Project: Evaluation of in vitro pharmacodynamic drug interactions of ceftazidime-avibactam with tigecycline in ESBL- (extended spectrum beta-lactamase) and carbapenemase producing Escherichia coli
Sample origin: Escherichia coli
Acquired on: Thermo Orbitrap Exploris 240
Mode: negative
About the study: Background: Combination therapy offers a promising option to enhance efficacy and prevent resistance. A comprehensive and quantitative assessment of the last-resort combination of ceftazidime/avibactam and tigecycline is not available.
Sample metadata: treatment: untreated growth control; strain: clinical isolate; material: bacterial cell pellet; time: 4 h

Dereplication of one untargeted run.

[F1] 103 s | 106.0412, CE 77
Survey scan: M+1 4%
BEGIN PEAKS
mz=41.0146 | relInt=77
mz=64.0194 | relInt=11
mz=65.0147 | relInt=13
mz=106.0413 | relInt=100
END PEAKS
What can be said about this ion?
Likely formula C5H5N3 ([M-H]-, ion C5H4N3-). Confidence 0.90.
Ranked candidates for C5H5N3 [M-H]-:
  5-ethynyl-1H-imidazol-2-amine, C#Cc1cnc(N)[nH]1 0.11
  CC(CC#N)=NC#N (in silico) 0.04
  other 0.85
Peak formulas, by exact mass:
  106.0413 = C5H4N3- (precursor)
  65.0147 = C3HN2-
  64.0194 = C4H2N-

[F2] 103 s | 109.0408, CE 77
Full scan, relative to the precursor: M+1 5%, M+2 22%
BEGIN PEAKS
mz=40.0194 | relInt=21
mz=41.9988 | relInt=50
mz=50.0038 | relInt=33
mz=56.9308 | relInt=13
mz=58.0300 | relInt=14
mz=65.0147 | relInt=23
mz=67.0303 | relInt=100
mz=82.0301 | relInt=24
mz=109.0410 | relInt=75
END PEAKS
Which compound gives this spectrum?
Likely formula C5H6N2O ([M-H]-, ion C5H5N2O-). Confidence 0.99.
Ranked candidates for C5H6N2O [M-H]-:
  N-[(Z)-2-cyanoethenyl]acetamide, CC(=O)NC=CC#N 0.31
  N-(1-cyanoethenyl)acetamide, C=C(C#N)NC(C)=O 0.08
  other 0.61
Peak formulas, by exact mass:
  109.0410 = C5H5N2O- (precursor)
  82.0301 = C4H4NO-
  67.0303 = C3H3N2-
  65.0147 = C3HN2-
  50.0038 = C3N-
  41.9988 = CNO-
  40.0194 = C2H2N-

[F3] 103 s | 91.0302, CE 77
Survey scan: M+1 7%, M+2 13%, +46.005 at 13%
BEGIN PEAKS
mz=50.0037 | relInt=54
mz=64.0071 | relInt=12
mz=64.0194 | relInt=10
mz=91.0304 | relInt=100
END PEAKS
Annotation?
Likely formula C5H4N2 ([M-H]-, ion C5H3N2-). Confidence 0.97.
Ranked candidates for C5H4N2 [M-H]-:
  Pyrrole-2-carbonitrile, N#Cc1ccc[nH]1 0.08
  1H-pyrrole-3-carbonitrile, N#Cc1cc[nH]c1 0.06
  other 0.86
Peak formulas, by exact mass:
  91.0304 = C5H3N2- (precursor)
  64.0194 = C4H2N-
  64.0071 = C3N2-•
  50.0037 = C3N-

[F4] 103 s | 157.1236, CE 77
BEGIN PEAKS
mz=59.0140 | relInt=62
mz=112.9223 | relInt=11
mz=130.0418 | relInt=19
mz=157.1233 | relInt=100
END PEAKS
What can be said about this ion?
Likely formula C9H18O2 ([M-H]-, ion C9H17O2-). Confidence 0.98.
Ranked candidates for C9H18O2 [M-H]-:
  3,5,5-trimethyl-hexanoic acid, CC(CC(=O)O)CC(C)(C)C 0.33
  Heptyl acetate, CCCCCCCOC(C)=O 0.03
  other 0.64
Peak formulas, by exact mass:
  157.1233 = C9H17O2- (precursor)
  59.0140 = C2H3O2-

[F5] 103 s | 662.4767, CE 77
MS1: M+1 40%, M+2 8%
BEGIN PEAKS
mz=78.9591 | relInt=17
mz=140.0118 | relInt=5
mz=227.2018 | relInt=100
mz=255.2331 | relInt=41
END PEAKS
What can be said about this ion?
Lipid: PE 14:0_16:0 (C35H70NO8P, [M-H]-).
Peak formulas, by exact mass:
  255.2331 = C16H31O2-
  227.2018 = C14H27O2-
  140.0118 = C2H7NO4P-
  78.9591 = O3P-

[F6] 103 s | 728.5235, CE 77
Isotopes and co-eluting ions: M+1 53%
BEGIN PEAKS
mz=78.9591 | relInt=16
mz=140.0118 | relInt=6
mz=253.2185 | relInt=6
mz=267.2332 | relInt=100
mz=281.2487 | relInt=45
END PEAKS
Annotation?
Head-group and chain ions give phosphatidylethanolamine: PE 17:1_18:1, C40H76NO8P, [M-H]-.
Peak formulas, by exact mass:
  281.2487 = C18H33O2-
  267.2332 = C17H31O2-
  253.2185 = C16H29O2-
  140.0118 = C2H7NO4P-
  78.9591 = O3P-

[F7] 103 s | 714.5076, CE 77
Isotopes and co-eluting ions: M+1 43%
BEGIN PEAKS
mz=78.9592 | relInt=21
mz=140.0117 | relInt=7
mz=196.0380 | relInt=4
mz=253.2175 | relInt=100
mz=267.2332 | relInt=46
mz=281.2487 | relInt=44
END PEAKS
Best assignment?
Fragments are those of a phosphatidylethanolamine. Mass fits PE 34:2, C39H74NO8P, as [M-H]-.
Peak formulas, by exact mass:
  281.2487 = C18H33O2-
  267.2332 = C17H31O2-
  253.2175 = C16H29O2-
  196.0380 = C5H11NO5P-
  140.0117 = C2H7NO4P-
  78.9592 = O3P-

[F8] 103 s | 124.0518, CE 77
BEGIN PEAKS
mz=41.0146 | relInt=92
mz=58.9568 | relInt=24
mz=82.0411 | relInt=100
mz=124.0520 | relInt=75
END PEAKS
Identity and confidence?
Likely formula C5H7N3O ([M-H]-, ion C5H6N3O-). Confidence 0.90.
Peak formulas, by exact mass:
  124.0520 = C5H6N3O- (precursor)
  82.0411 = C3H4N3-

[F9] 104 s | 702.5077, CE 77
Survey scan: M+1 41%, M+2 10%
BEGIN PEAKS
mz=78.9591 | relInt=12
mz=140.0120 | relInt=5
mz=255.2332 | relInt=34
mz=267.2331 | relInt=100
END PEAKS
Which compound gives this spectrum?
[M-H]- of PE 16:0_17:1, C38H74NO8P (rule-based lipid annotation). Chain lengths come from the fragments; sn-positions and double-bond positions are open.
Peak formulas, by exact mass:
  267.2331 = C17H31O2-
  255.2332 = C16H31O2-
  140.0120 = C2H7NO4P-
  78.9591 = O3P-

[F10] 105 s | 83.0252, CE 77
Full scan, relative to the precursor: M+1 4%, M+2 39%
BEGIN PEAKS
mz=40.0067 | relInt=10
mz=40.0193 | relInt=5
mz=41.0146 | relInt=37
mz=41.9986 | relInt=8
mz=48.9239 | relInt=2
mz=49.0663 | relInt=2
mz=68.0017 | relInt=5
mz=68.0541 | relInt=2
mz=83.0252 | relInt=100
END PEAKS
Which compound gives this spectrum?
The ion is C3H3N2O-. Confidence 1.00.
Peak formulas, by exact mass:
  83.0252 = C3H3N2O- (precursor)
  68.0017 = C2N2O-•
  41.9986 = CNO-
  40.0193 = C2H2N-

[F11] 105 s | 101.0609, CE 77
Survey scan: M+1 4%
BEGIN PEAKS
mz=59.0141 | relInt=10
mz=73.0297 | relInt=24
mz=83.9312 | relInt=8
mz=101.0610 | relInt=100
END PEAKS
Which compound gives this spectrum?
Likely formula C5H10O2 ([M-H]-, ion C5H9O2-). Confidence 0.98.
Ranked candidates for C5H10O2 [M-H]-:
  2-methylbutanoate, CCC(C)C(=O)O 0.34
  Pivalic acid, CC(C)(C)C(=O)O 0.09
  Ethyl propionate, CCOC(=O)CC 0.06
  other 0.51
Peak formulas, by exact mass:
  101.0610 = C5H9O2- (precursor)
  73.0297 = C3H5O2-
  59.0141 = C2H3O2-

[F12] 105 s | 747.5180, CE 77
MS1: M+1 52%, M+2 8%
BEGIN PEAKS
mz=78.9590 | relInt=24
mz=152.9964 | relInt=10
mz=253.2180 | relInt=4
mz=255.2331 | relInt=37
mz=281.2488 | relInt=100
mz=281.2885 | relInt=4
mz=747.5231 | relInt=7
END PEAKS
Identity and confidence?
Fragments are those of a phosphatidylglycerol (or its isomer BMP). Mass fits PG 16:0_18:1, C40H77O10P, as [M-H]-. Chain lengths come from the fragments; sn-positions and double-bond positions are open.
Peak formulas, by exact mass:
  747.5231 = C40H76O10P- (precursor)
  281.2488 = C18H33O2-
  255.2331 = C16H31O2-
  253.2180 = C16H29O2-
  152.9964 = C3H6O5P-
  78.9590 = O3P-

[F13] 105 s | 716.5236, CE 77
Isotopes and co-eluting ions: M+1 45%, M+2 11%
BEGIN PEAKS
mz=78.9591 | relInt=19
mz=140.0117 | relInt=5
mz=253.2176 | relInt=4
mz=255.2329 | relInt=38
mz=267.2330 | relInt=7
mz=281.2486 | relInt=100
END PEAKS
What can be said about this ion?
[M-H]- of PE 16:0_18:1, C39H76NO8P (rule-based lipid annotation).
Peak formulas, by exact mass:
  281.2486 = C18H33O2-
  267.2330 = C17H31O2-
  255.2329 = C16H31O2-
  253.2176 = C16H29O2-
  140.0117 = C2H7NO4P-
  78.9591 = O3P-

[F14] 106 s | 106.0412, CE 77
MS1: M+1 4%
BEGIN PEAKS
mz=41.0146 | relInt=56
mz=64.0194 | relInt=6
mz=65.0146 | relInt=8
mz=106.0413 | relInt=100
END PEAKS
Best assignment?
The ion is C5H4N3-. Confidence 1.00.
Peak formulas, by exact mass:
  106.0413 = C5H4N3- (precursor)
  65.0146 = C3HN2-
  64.0194 = C4H2N-

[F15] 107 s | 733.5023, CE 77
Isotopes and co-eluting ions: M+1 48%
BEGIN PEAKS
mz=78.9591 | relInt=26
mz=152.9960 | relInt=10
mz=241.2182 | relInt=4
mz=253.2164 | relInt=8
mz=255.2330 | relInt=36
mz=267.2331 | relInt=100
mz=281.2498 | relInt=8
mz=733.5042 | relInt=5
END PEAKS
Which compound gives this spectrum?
PG 16:0_17:1, C39H75O10P, [M-H]-; phosphatidylglycerol (or its isomer BMP) by its class-specific fragments.
Peak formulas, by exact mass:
  733.5042 = C39H74O10P- (precursor)
  281.2498 = C18H33O2-
  267.2331 = C17H31O2-
  255.2330 = C16H31O2-
  241.2182 = C15H29O2-
  152.9960 = C3H6O5P-
  78.9591 = O3P-

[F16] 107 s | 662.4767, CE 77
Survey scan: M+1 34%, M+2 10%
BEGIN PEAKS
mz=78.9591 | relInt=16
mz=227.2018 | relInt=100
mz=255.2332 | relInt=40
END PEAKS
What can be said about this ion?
[M-H]- of PE 14:0_16:0, C35H70NO8P (rule-based lipid annotation). Branching and the place of the chain on the backbone are not determined.
Peak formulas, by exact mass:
  255.2332 = C16H31O2-
  227.2018 = C14H27O2-
  78.9591 = O3P-

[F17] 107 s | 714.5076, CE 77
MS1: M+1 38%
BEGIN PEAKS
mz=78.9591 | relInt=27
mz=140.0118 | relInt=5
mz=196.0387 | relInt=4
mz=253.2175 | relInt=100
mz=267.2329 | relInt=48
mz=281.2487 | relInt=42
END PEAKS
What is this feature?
phosphatidylethanolamine; PE 34:2; C39H74NO8P; [M-H]-.
Peak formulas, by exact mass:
  281.2487 = C18H33O2-
  267.2329 = C17H31O2-
  253.2175 = C16H29O2-
  196.0387 = C5H11NO5P-
  140.0118 = C2H7NO4P-
  78.9591 = O3P-

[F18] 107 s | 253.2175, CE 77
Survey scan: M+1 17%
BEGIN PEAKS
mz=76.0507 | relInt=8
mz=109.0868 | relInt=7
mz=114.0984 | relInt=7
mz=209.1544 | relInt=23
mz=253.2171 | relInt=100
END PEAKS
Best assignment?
The ion is C16H29O2-. May be an in-source fragment. Confidence 1.00.
Peak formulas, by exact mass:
  253.2171 = C16H29O2- (precursor)
  209.1544 = C13H21O2-

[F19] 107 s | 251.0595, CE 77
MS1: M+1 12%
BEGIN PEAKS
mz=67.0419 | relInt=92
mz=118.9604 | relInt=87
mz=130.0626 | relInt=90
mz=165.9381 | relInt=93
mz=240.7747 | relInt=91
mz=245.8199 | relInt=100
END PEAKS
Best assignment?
No annotation.

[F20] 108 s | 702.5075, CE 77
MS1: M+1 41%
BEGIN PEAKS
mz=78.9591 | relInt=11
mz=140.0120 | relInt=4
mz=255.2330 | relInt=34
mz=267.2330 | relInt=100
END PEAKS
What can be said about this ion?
phosphatidylethanolamine; PE 16:0_17:1; C38H74NO8P; [M-H]-.
Peak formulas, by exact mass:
  267.2330 = C17H31O2-
  255.2330 = C16H31O2-
  140.0120 = C2H7NO4P-
  78.9591 = O3P-

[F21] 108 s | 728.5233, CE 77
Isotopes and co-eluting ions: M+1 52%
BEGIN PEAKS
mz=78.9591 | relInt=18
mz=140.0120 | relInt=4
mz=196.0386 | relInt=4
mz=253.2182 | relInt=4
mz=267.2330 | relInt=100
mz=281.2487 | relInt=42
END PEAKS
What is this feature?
Lipid: PE 17:1_18:1 (C40H76NO8P, [M-H]-).
Peak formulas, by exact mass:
  281.2487 = C18H33O2-
  267.2330 = C17H31O2-
  253.2182 = C16H29O2-
  196.0386 = C5H11NO5P-
  140.0120 = C2H7NO4P-
  78.9591 = O3P-

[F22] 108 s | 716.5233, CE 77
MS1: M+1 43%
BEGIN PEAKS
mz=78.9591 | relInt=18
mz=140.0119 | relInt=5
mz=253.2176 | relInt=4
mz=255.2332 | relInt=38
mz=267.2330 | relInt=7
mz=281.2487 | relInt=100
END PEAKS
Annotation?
Level 3: PE 16:0_18:1 | C39H76NO8P | [M-H]-.
Peak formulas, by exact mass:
  281.2487 = C18H33O2-
  267.2330 = C17H31O2-
  255.2332 = C16H31O2-
  253.2176 = C16H29O2-
  140.0119 = C2H7NO4P-
  78.9591 = O3P-

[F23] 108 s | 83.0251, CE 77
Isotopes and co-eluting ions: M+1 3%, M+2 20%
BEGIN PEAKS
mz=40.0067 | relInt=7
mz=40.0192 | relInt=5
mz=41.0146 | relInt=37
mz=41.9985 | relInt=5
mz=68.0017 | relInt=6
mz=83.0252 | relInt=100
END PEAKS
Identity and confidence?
The ion is C3H3N2O-. Confidence 1.00.
Peak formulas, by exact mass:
  83.0252 = C3H3N2O- (precursor)
  68.0017 = C2N2O-•
  41.9985 = CNO-
  40.0192 = C2H2N-

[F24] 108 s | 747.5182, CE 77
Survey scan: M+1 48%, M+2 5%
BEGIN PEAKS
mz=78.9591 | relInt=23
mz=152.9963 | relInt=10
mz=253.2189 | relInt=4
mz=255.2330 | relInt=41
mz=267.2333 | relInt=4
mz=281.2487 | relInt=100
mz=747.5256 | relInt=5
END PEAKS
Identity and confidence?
Lipid: PG 16:0_18:1 (C40H77O10P, [M-H]-).
Peak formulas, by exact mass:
  747.5256 = C40H76O10P- (precursor)
  281.2487 = C18H33O2-
  267.2333 = C17H31O2-
  255.2330 = C16H31O2-
  152.9963 = C3H6O5P-
  78.9591 = O3P-

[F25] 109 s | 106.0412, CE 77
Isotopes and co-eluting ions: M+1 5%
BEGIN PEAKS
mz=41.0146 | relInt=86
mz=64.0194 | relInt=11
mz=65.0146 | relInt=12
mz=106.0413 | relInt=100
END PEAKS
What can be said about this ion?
The ion is C5H4N3-. Confidence 1.00.
Peak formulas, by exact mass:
  106.0413 = C5H4N3- (precursor)
  65.0146 = C3HN2-
  64.0194 = C4H2N-

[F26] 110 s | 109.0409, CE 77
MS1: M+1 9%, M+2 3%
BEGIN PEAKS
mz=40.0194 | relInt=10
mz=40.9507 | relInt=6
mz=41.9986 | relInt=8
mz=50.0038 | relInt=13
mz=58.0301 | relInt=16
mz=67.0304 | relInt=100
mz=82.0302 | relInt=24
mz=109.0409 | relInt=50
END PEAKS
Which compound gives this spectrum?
Likely formula C5H6N2O ([M-H]-, ion C5H5N2O-). Confidence 0.99.
Ranked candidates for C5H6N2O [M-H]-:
  N-[(Z)-2-cyanoethenyl]acetamide, CC(=O)NC=CC#N 0.31
  N-(1-cyanoethenyl)acetamide, C=C(C#N)NC(C)=O 0.08
  other 0.61
Peak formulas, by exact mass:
  109.0409 = C5H5N2O- (precursor)
  82.0302 = C4H4NO-
  67.0304 = C3H3N2-
  50.0038 = C3N-
  41.9986 = CNO-
  40.0194 = C2H2N-

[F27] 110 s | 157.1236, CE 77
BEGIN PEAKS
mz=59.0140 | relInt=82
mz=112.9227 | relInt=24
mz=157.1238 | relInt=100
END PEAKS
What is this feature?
Likely formula C9H18O2 ([M-H]-, ion C9H17O2-). Confidence 0.98.
Ranked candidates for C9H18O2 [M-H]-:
  3-ethyl-3,4-dimethylpentanoic acid, CCC(C)(CC(=O)O)C(C)C 0.04
  3,5,5-trimethyl-hexanoic acid, CC(CC(=O)O)CC(C)(C)C 0.04
  Heptyl acetate, CCCCCCCOC(C)=O 0.04
  other 0.88
Peak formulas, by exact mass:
  157.1238 = C9H17O2- (precursor)
  59.0140 = C2H3O2-

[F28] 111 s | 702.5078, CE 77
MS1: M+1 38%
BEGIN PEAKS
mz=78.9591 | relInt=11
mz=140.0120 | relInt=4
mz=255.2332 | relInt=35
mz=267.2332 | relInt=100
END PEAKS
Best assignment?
Lipid: PE 16:0_17:1 (C38H74NO8P, [M-H]-). Double-bond positions are not determined.
Peak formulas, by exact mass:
  267.2332 = C17H31O2-
  255.2332 = C16H31O2-
  140.0120 = C2H7NO4P-
  78.9591 = O3P-

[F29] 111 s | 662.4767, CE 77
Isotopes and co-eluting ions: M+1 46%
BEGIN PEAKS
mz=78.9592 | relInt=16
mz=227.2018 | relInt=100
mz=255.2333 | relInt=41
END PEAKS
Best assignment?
Level 3: PE 14:0_16:0 | C35H70NO8P | [M-H]-.
Peak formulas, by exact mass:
  255.2333 = C16H31O2-
  227.2018 = C14H27O2-
  78.9592 = O3P-
